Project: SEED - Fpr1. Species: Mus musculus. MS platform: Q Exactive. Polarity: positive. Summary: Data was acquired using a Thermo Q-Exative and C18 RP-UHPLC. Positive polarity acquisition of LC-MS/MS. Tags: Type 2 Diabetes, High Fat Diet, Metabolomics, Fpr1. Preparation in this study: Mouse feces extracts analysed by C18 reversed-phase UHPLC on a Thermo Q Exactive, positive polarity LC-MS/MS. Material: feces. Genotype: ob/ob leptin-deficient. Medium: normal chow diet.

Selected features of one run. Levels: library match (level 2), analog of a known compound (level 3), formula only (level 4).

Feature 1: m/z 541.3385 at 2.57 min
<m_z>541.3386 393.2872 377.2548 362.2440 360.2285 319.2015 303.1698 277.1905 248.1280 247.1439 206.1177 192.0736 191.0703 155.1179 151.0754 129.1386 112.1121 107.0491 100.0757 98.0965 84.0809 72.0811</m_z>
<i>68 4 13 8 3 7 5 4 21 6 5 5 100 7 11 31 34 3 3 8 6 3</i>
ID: C30H45N4O5+; most likely C30H44N4O5 as [M+H]+. No structure assigned. Estimated probability 0.90.
Peak assignments: m/z 541.3386 precursor | m/z 377.2548 C20H33N4O3+ | m/z 362.2440 C20H32N3O3+ | m/z 319.2015 C18H27N2O3+ | m/z 303.1698 C17H23N2O3+ | m/z 277.1905 C16H25N2O2+ | m/z 248.1280 C14H18NO3+ | m/z 247.1439 C14H19N2O2+ | m/z 206.1177 C12H16NO2+ | m/z 191.0703 C11H11O3+ | m/z 155.1179 C8H15N2O+ | m/z 151.0754 C9H11O2+ | m/z 129.1386 C7H17N2+ | m/z 112.1121 C7H14N+ | m/z 98.0965 C6H12N+ | m/z 84.0809 C5H10N+

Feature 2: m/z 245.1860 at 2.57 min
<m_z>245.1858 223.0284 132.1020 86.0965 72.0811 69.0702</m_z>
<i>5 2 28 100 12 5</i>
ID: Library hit: H-Leu-Ile-OH; C12H24N2O3; [M+H]+; CCC(C)C(NC(=O)C(N)CC(C)C)C(=O)O. Stereochemistry is not determined.
Peak assignments: m/z 245.1858 precursor | m/z 132.1020 C6H14NO2+ | m/z 86.0965 C5H12N+ | m/z 72.0811 C4H10N+ | m/z 69.0702 C5H9+

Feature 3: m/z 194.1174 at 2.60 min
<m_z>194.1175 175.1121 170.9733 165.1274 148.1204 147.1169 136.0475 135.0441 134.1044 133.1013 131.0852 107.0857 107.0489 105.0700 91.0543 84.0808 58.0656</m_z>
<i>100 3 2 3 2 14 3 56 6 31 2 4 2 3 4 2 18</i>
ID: The ion is C11H16NO2+. Estimated probability 0.99.
Peak assignments: m/z 194.1175 precursor | m/z 135.0441 C8H7O2+ (loss of C3H9N) | m/z 133.1013 C10H13+ (loss of CH3NO2) | m/z 131.0852 C10H11+ (loss of CH5NO2) | m/z 107.0857 C8H11+ (loss of C3H5NO2) | m/z 107.0489 C7H7O+ (loss of C4H9NO) | m/z 105.0700 C8H9+ (loss of C3H7NO2) | m/z 91.0543 C7H7+ | m/z 58.0656 C3H8N+

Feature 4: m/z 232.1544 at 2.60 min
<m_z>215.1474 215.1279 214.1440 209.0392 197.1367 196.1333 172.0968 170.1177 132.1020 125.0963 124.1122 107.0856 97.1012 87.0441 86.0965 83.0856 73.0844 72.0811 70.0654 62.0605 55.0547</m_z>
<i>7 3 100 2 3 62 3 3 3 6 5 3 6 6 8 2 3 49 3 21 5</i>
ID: The ion is C11H22NO4+. Estimated probability 1.00.
Peak assignments: m/z 214.1440 C11H20NO3+ (loss of H2O) | m/z 196.1333 C11H18NO2+ (loss of 2 H2O) | m/z 125.0963 C8H13O+ | m/z 124.1122 C8H14N+ | m/z 97.1012 C7H13+ | m/z 87.0441 C4H7O2+ | m/z 86.0965 C5H12N+ | m/z 72.0811 C4H10N+ | m/z 62.0605 C2H8NO+ | m/z 55.0547 C4H7+

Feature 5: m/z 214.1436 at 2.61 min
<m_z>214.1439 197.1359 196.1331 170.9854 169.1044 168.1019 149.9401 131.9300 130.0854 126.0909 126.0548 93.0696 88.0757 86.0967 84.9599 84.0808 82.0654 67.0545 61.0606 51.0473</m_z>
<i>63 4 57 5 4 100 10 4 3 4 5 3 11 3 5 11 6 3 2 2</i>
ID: The ion is C11H20NO3+. Estimated probability 1.00.
Peak assignments: m/z 214.1439 precursor | m/z 196.1331 C11H18NO2+ (loss of H2O) | m/z 168.1019 C9H14NO2+ (loss of C2H6O) | m/z 126.0909 C7H12NO+ (loss of C4H8O2) | m/z 126.0548 C6H8NO2+ (loss of C5H12O) | m/z 88.0757 C4H10NO+ | m/z 84.0808 C5H10N+ | m/z 82.0654 C5H8N+
